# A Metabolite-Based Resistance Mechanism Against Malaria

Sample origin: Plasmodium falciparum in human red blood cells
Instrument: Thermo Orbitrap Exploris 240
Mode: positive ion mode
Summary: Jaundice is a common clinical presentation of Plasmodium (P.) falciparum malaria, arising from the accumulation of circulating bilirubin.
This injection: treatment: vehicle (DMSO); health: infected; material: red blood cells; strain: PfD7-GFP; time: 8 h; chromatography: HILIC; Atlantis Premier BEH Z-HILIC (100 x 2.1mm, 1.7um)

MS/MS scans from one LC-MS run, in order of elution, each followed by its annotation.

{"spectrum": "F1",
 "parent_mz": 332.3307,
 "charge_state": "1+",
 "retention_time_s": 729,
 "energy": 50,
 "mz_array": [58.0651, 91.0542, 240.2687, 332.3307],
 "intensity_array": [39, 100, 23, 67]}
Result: [M]+ of C23H42N: Benzyl-dimethyl-tetradecylammonium, CCCCCCCCCCCCCC[N+](C)(C)Cc1ccccc1, or an isomer much like it. Class: Benzene and substituted derivatives. (p = 0.97).
Peak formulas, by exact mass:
m/z 58.0651 C3H8N+
m/z 91.0542 C7H7+
m/z 240.2687 C16H34N+
m/z 332.3307 C23H42N+ (precursor)
Structure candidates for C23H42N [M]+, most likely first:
0.97 Benzyl-dimethyl-tetradecylammonium, CCCCCCCCCCCCCC[N+](C)(C)Cc1ccccc1
0.03 none of these

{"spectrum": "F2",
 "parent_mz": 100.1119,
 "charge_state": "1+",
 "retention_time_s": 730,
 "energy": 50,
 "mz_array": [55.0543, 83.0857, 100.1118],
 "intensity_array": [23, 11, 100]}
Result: The ion is C6H14N+. (p = 1.00).
Peak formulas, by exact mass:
m/z 55.0543 C4H7+
m/z 83.0857 C6H11+
m/z 100.1118 C6H14N+ (precursor)

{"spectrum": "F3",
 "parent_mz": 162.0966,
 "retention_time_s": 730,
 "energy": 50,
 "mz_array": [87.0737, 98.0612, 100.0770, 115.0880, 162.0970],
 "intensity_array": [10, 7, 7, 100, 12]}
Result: No annotation.

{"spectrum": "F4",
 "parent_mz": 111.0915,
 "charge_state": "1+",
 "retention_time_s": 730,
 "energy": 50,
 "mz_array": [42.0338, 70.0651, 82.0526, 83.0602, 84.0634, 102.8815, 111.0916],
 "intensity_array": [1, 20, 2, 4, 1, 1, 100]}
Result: The ion is C6H11N2+. (p = 1.00).
Peak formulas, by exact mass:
m/z 42.0338 C2H4N+
m/z 70.0651 C4H8N+
m/z 83.0602 C4H7N2+
m/z 111.0916 C6H11N2+ (precursor)

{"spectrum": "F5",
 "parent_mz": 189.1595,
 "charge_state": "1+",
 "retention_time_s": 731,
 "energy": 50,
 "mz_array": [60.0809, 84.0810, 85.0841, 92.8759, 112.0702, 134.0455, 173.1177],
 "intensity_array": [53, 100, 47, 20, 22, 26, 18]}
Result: The ion is C9H21N2O2+. Class: Carboxylic acids and derivatives. (p = 1.00).
Peak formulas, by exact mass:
m/z 60.0809 C3H10N+
m/z 84.0810 C5H10N+

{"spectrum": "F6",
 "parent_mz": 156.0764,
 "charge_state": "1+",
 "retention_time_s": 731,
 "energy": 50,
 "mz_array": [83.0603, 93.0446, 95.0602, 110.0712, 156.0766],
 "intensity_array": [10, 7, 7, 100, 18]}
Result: Level 2: histidine | C6H9N3O2 | [M+H]+ | NC(Cc1cnc[nH]1)C(=O)O. Compound class: Organic acids and derivatives / Carboxylic acids and derivatives.
Peak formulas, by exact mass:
m/z 83.0603 C4H7N2+ (*Cc1cnc[nH]1)
m/z 93.0446 C5H5N2+
m/z 95.0602 C5H7N2+
m/z 110.0712 C5H8N3+ histidine immonium
m/z 156.0766 C6H10N3O2+ (precursor)

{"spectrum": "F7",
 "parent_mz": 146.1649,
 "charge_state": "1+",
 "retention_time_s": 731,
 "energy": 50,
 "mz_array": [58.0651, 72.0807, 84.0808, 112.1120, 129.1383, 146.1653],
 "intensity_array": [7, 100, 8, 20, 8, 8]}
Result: Neutral formula C7H19N3 ([M+H]+); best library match spermidine, SMILES NCCCCNCCCN. Compound class: Organic nitrogen compounds > Organonitrogen compounds.
Peak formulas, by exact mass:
m/z 58.0651 C3H8N+
m/z 72.0807 C4H10N+ (*CCCCN)
m/z 129.1383 C7H17N2+
m/z 146.1653 C7H20N3+ (precursor)

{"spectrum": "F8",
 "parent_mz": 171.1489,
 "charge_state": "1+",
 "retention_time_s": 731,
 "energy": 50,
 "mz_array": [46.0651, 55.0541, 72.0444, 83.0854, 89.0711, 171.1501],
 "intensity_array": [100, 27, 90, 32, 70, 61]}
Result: The ion is C9H19N2O+. Class: Organic carbonic acids and derivatives. (p = 1.00).
Peak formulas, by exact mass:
m/z 46.0651 C2H8N+
m/z 55.0541 C4H7+
m/z 72.0444 C3H6NO+
m/z 83.0854 C6H11+
m/z 89.0711 C3H9N2O+
m/z 171.1501 C9H19N2O+ (precursor)

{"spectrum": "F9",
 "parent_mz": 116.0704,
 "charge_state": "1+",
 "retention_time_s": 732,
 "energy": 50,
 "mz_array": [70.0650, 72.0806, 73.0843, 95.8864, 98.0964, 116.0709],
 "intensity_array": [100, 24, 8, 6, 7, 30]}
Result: [M+H]+ of C5H9NO2: Proline, O=C(O)C1CCCN1. Class: Carboxylic acids and derivatives. (p = 0.95).
Peak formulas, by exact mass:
m/z 70.0650 C4H8N+ pyrrolinium (proline/pyrrolidine immonium)
m/z 72.0806 C4H10N+
m/z 116.0709 C5H10NO2+ (precursor)
Structure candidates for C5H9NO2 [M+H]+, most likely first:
0.95 Proline, O=C(O)C1CCCN1
0.05 none of these

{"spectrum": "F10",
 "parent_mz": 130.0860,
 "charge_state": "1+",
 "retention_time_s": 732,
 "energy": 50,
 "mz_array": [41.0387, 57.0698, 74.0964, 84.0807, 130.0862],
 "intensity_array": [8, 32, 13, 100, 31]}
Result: The ion is C6H12NO2+. Class: Carboxylic acids and derivatives. Possibly formed in the source. (p = 1.00).
Peak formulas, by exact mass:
m/z 41.0387 C3H5+
m/z 57.0698 C4H9+
m/z 74.0964 C4H12N+
m/z 84.0807 C5H10N+
m/z 130.0862 C6H12NO2+ (precursor)

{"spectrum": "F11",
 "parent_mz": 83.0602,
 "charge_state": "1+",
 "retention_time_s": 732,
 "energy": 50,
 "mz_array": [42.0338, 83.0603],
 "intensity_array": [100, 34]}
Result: The ion is C4H7N2+. Possibly formed in the source. (p = 0.98).
Peak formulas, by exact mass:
m/z 42.0338 C2H4N+
m/z 83.0603 C4H7N2+ (precursor)

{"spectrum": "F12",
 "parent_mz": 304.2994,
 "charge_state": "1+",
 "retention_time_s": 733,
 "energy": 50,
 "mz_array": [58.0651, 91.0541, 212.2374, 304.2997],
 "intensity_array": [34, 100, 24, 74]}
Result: [M]+ of C21H38N: Benzododecinium, CCCCCCCCCCCC[N+](C)(C)Cc1ccccc1, or an isomer much like it. Class: Benzene and substituted derivatives. (p = 0.97).
Peak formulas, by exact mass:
m/z 58.0651 C3H8N+
m/z 91.0541 C7H7+
m/z 212.2374 C14H30N+
m/z 304.2997 C21H38N+ (precursor)
Structure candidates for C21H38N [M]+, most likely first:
0.97 Benzododecinium, CCCCCCCCCCCC[N+](C)(C)Cc1ccccc1
0.03 none of these
